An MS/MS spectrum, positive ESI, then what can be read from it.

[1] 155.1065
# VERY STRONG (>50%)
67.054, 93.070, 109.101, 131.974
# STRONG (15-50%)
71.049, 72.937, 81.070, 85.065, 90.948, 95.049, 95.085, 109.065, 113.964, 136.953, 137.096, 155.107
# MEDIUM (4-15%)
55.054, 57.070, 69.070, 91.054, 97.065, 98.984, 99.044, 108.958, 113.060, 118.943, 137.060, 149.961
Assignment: Ion formula C9H15O2+; adduct and structure open. tR 5.3 min.
Annotated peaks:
- 155.107 C9H15O2+ precursor
- 137.096 C9H13O+
- 113.060 C6H9O2+
- 109.101 C8H13+
- 109.065 C7H9O+
- 99.044 C5H7O2+
- 97.065 C6H9O+
- 95.085 C7H11+
- 95.049 C6H7O+
- 93.070 C7H9+
- 91.054 C7H7+
- 85.065 C5H9O+
- 81.070 C6H9+
- 71.049 C4H7O+
- 69.070 C5H9+
- 67.054 C5H7+
- 57.070 C4H9+
- 55.054 C4H7+

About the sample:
Organism: Komagataella phaffii
Instrument: Q Exactive HF
Sample metadata: method: reverse phase, positive mode, DDA, Q Exactive HF
Title: Komagataella phaffii metabolites RP ACN
